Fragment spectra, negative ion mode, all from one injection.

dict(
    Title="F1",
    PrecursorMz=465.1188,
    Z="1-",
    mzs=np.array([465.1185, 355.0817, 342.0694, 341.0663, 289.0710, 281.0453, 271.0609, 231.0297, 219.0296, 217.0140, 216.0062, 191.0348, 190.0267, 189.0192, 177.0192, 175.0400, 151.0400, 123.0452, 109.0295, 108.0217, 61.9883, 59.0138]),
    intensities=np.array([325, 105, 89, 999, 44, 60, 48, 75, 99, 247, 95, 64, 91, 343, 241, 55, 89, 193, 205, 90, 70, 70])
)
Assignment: Ion C25H21O9-, likely [M-H]- of C25H22O9; structure open. Confidence 0.99. Collision energy 27.5.
Fragment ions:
- 465.1185 precursor
- 341.0663 C18H13O7-
- 281.0453 C16H9O5-
- 271.0609 C15H11O5-
- 231.0297 C12H7O5-
- 219.0296 C11H7O5-
- 191.0348 C10H7O4-
- 177.0192 C9H5O4-
- 175.0400 C10H7O3-
- 151.0400 C8H7O3-
- 123.0452 C7H7O2-
- 109.0295 C6H5O2-
- 59.0138 C2H3O2-

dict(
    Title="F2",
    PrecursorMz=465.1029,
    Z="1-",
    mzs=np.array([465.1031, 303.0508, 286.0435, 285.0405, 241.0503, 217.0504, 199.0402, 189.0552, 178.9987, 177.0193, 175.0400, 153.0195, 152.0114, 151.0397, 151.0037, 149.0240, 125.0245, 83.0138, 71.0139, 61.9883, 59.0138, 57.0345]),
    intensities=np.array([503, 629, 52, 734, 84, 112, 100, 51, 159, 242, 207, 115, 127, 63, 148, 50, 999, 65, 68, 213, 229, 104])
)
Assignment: Level 3: C21H22O12 | [M-H]- | Taxifolin 7-glucoside or isomer | O=C1c2c(O)cc(OC3OC(CO)C(O)C(O)C3O)cc2OC(c2ccc(O)c(O)c2)C1O. Belongs to Phenylpropanoids and polyketides / Flavonoids. Collision energy 27.5.
Fragment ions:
- 465.1031 precursor
- 303.0508 C15H11O7-
- 285.0405 C15H9O6-
- 241.0503 C14H9O4-
- 217.0504 C12H9O4-
- 199.0402 C12H7O3-
- 189.0552 C11H9O3-
- 177.0193 C9H5O4-
- 175.0400 C10H7O3-
- 153.0195 C7H5O4-
- 152.0114 C7H4O4-•
- 151.0397 C8H7O3-
- 149.0240 C8H5O3-
- 125.0245 C6H5O3-
- 83.0138 C4H3O2-
- 57.0345 C3H5O-

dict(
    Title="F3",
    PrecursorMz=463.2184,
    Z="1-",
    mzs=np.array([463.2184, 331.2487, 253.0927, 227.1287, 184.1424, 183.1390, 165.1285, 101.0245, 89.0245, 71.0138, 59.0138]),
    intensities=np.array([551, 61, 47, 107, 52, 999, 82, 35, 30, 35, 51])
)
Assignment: Ion C21H35O11-, likely [M-H]- of C21H36O11; structure open. Confidence 0.97. Collision energy 27.5.
Fragment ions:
- 463.2184 precursor
- 331.2487 C18H35O5-
- 253.0927 C9H17O8-
- 227.1287 C12H19O4-
- 183.1390 C11H19O2-
- 165.1285 C11H17O-
- 59.0138 C2H3O2-

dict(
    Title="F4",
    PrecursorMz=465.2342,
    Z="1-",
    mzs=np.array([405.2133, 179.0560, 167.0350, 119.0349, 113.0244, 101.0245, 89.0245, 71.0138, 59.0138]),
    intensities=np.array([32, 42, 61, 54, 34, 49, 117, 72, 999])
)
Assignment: Composition C21H37O11-; not identified further. Confidence 0.99. Collision energy 27.5.
Fragment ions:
- 179.0560 C6H11O6-
- 167.0350 C8H7O4-
- 119.0349 C4H7O4-
- 101.0245 C4H5O3-
- 89.0245 C3H5O3-
- 71.0138 C3H3O2-
- 59.0138 C2H3O2-

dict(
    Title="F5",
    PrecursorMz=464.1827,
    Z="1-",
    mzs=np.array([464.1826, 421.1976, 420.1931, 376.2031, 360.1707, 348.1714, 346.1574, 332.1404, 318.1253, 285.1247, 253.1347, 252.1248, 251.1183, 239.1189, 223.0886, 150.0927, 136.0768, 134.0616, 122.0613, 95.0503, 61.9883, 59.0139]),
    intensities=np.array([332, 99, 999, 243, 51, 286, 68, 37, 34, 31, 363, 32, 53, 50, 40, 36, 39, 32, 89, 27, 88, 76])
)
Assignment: Ion C25H26N3O6-, likely [M-H]- of C25H27N3O6; structure open. Likely class: Tetrapyrroles and derivatives. Confidence 0.96. Collision energy 27.5.
Fragment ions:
- 464.1826 precursor
- 420.1931 C24H26N3O4- (CO2 lost)
- 376.2031 C23H26N3O2- (C2O4 lost)
- 348.1714 C21H22N3O2-
- 346.1574 C21H20N3O2-
- 253.1347 C16H17N2O-
- 239.1189 C15H15N2O-
- 223.0886 C14H11N2O-
- 122.0613 C7H8NO-
- 59.0139 C2H3O2-
Structure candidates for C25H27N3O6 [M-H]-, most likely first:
- Uroerythrin, C=CC1=C(C)C(=O)N=C1C=c1[nH]c(=Cc2[nH]c(O)c(C)c2CCC(=O)O)c(CCC(=O)O)c1C, p=43%
- C=CC1=C(C)C(C=c2[nH]c(=Cc3[nH]c(O)c(C)c3CCC(=O)O)c(CCC(=O)O)c2C)=NC1=O, p=23%
- not listed, p=34%

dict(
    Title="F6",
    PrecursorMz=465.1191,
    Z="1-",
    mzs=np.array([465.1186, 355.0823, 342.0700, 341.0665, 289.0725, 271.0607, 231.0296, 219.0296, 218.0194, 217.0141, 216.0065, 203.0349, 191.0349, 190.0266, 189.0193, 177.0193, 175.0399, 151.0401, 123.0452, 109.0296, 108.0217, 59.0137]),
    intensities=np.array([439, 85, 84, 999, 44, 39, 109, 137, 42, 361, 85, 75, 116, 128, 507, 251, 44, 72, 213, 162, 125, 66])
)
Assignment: Ion C25H21O9-, likely [M-H]- of C25H22O9; structure open. Confidence 0.99. Collision energy 27.5.
Fragment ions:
- 465.1186 precursor
- 355.0823 C19H15O7-
- 341.0665 C18H13O7-
- 289.0725 C15H13O6-
- 231.0296 C12H7O5-
- 219.0296 C11H7O5-
- 203.0349 C11H7O4-
- 191.0349 C10H7O4-
- 190.0266 C10H6O4-•
- 177.0193 C9H5O4-
- 175.0399 C10H7O3-
- 151.0401 C8H7O3-
- 123.0452 C7H7O2-
- 109.0296 C6H5O2-
- 108.0217 C6H4O2-•
- 59.0137 C2H3O2-

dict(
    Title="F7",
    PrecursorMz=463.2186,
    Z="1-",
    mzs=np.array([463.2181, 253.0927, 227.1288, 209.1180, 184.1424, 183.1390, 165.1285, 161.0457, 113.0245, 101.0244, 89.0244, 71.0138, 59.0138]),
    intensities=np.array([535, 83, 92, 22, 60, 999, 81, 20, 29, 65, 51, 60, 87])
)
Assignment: Ion C21H35O11-, likely [M-H]- of C21H36O11; structure open. Confidence 0.97. Collision energy 27.5.
Fragment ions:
- 463.2181 precursor
- 253.0927 C9H17O8-
- 227.1288 C12H19O4-
- 183.1390 C11H19O2-
- 165.1285 C11H17O-
- 101.0244 C4H5O3-
- 89.0244 C3H5O3-
- 71.0138 C3H3O2-
- 59.0138 C2H3O2-

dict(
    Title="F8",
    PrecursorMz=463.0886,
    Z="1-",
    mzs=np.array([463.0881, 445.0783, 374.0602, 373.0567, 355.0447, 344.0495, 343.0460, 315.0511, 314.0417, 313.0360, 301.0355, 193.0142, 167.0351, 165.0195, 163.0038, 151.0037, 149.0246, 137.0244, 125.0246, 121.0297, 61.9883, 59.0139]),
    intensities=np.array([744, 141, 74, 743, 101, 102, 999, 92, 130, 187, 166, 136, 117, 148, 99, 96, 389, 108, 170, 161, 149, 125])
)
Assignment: Composition C21H19O12-; not identified further. Likely class: Flavonoids. Confidence 1.00. Collision energy 27.5.
Fragment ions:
- 463.0881 precursor
- 445.0783 C21H17O11- (H2O lost)
- 373.0567 C18H13O9- (C3H6O3 lost)
- 343.0460 C17H11O8-
- 315.0511 C16H11O7-
- 313.0360 C16H9O7-
- 301.0355 C15H9O7-
- 193.0142 C9H5O5-
- 167.0351 C8H7O4-
- 165.0195 C8H5O4-
- 149.0246 C8H5O3-
- 137.0244 C7H5O3-
- 125.0246 C6H5O3-
- 121.0297 C7H5O2-
- 59.0139 C2H3O2-

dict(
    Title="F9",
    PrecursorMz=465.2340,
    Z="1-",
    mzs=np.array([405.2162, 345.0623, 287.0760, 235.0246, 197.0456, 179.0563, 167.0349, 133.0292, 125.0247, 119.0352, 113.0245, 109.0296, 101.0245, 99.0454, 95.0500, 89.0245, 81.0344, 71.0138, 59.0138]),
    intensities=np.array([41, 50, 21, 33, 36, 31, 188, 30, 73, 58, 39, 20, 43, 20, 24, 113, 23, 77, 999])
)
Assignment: Composition C21H37O11-; not identified further. Confidence 0.99. Collision energy 27.5.
Fragment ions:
- 167.0349 C8H7O4-
- 125.0247 C6H5O3-
- 119.0352 C4H7O4-
- 101.0245 C4H5O3-
- 89.0245 C3H5O3-
- 71.0138 C3H3O2-
- 59.0138 C2H3O2-

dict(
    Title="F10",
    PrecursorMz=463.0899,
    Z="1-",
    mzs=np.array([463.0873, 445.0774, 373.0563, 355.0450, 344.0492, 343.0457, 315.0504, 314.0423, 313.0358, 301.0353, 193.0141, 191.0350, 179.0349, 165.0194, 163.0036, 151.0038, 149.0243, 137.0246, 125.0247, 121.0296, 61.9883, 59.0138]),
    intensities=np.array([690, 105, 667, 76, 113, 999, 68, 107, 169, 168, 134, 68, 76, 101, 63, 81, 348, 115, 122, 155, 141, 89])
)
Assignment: Composition C21H19O12-; not identified further. Likely class: Flavonoids. Confidence 1.00. Collision energy 27.5.
Fragment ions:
- 463.0873 precursor
- 445.0774 C21H17O11- (H2O lost)
- 373.0563 C18H13O9- (C3H6O3 lost)
- 343.0457 C17H11O8-
- 313.0358 C16H9O7-
- 301.0353 C15H9O7-
- 193.0141 C9H5O5-
- 191.0350 C10H7O4-
- 179.0349 C9H7O4-
- 165.0194 C8H5O4-
- 149.0243 C8H5O3-
- 137.0246 C7H5O3-
- 125.0247 C6H5O3-
- 121.0296 C7H5O2-
- 59.0138 C2H3O2-

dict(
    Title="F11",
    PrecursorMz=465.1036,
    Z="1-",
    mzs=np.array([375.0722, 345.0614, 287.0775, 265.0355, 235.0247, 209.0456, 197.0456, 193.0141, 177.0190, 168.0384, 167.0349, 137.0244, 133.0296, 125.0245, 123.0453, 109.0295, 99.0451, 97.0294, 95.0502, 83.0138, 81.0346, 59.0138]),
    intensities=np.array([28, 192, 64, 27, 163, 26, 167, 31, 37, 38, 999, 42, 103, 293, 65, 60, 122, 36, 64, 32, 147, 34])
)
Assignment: O=C1c2c(cc(O)c(C3OC(CO)C(O)C(O)C3O)c2O)OC(c2ccc(O)c(O)c2)C1O or a close isomer (C21H22O12, [M-H]-). Likely class: Flavonoids. Confidence 0.90. Collision energy 27.5.
Fragment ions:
- 345.0614 C17H13O8-
- 287.0775 C12H15O8-
- 235.0247 C11H7O6-
- 197.0456 C9H9O5-
- 167.0349 C8H7O4-
- 137.0244 C7H5O3-
- 133.0296 C8H5O2-
- 125.0245 C6H5O3-
- 123.0453 C7H7O2-
- 109.0295 C6H5O2-
- 99.0451 C5H7O2-
- 95.0502 C6H7O-
- 81.0346 C5H5O-

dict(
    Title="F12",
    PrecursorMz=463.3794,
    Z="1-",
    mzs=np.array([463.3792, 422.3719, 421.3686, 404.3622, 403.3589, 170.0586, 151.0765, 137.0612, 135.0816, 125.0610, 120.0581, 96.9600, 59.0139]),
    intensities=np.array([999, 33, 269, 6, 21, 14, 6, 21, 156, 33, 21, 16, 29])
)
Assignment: Composition C29H51O4-; not identified further. Confidence 0.98. Collision energy 27.5.
Fragment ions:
- 463.3792 precursor
- 421.3686 C27H49O3- (C2H2O lost)
- 403.3589 C27H47O2- (C2H4O2 lost)
- 137.0612 C8H9O2-
- 135.0816 C9H11O-
- 125.0610 C7H9O2-
- 59.0139 C2H3O2-

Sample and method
Organism listed for the study: Tamarindus indica
Instrument: Q Exactive
Study: Reference metabolome of Tamarindus indica, several tissues, redundant spectra removed
